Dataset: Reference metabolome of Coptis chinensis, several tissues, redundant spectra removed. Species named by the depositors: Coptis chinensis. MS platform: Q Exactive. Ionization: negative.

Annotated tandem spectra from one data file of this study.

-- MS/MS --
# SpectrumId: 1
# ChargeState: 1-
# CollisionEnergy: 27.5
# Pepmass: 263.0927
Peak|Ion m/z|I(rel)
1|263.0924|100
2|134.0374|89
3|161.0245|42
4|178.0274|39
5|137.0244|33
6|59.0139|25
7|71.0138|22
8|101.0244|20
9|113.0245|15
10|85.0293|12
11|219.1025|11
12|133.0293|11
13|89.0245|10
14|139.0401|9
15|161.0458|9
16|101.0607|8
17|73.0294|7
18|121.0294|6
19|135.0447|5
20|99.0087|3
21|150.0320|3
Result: Composition C14H15O5-; not identified further. Class: Cinnamic acids and derivatives.

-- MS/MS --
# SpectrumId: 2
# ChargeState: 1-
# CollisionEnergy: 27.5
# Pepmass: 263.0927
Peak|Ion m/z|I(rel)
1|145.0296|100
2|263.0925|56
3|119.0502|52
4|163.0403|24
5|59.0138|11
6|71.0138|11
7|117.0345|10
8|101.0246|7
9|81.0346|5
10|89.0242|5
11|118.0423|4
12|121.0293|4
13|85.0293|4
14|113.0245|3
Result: Composition C14H15O5-; not identified further. Class: Cinnamic acids and derivatives.

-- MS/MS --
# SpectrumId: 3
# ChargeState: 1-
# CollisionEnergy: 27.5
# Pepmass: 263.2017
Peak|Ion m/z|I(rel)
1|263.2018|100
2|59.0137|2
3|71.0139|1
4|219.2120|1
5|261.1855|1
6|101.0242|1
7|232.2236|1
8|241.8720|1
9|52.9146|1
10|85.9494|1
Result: Composition C17H27O2-; not identified further.

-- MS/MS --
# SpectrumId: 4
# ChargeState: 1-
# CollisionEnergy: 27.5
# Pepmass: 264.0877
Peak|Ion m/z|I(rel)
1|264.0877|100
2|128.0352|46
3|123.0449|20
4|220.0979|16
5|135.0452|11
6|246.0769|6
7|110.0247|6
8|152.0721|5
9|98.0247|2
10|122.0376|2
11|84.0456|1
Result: Composition C13H14NO5-; not identified further.

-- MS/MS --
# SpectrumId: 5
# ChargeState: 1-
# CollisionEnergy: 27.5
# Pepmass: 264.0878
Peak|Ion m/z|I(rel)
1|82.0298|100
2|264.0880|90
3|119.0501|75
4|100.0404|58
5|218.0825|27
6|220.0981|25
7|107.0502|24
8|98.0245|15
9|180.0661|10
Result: Composition C13H14NO5-; not identified further.

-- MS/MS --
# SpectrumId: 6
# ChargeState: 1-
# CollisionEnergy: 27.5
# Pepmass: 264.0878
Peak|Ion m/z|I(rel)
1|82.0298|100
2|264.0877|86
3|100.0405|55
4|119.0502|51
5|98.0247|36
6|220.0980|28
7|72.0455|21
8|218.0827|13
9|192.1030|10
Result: Composition C13H14NO5-; not identified further.

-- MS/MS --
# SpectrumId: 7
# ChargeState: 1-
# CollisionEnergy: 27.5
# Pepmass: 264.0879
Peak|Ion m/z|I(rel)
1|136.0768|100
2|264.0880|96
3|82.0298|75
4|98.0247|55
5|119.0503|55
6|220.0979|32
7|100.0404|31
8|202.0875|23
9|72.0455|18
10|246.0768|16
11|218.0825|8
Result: Composition C13H14NO5-; not identified further.

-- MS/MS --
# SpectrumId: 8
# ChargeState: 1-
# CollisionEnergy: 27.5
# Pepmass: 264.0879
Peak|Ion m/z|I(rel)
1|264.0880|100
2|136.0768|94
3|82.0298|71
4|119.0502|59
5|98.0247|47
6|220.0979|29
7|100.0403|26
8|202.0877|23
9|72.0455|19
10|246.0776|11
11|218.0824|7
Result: Composition C13H14NO5-; not identified further.

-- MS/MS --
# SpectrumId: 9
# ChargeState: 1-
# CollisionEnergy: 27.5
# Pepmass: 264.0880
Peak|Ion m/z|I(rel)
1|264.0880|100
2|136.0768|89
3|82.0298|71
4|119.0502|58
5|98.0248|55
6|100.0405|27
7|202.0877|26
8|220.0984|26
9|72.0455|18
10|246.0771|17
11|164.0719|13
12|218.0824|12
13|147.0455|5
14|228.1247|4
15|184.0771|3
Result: Composition C13H14NO5-; not identified further.

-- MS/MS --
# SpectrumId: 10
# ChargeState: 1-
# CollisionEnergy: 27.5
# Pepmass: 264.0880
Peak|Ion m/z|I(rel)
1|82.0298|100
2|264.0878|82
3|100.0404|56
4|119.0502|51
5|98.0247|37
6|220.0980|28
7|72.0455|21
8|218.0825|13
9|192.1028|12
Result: Composition C13H14NO5-; not identified further.

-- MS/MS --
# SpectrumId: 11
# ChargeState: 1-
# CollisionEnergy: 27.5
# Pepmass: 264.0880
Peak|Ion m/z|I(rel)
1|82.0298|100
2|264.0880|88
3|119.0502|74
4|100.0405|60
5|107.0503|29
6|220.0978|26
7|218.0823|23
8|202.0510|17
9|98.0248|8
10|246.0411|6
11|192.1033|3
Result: Composition C13H14NO5-; not identified further.

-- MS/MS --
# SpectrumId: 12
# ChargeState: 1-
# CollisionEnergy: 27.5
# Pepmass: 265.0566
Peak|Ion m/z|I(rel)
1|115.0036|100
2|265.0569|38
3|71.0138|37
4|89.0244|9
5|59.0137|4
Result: C9H13O9-; most likely C9H14O9 as [M-H]-. No structure assigned.
Possible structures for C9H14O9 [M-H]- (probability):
O=C(O)CC(OC1OCC(O)C(O)C1O)C(=O)O (in silico): 0.09
O=C(O)CC(OC1OC(CO)C(O)C1O)C(=O)O (in silico): 0.08
not listed: 0.83
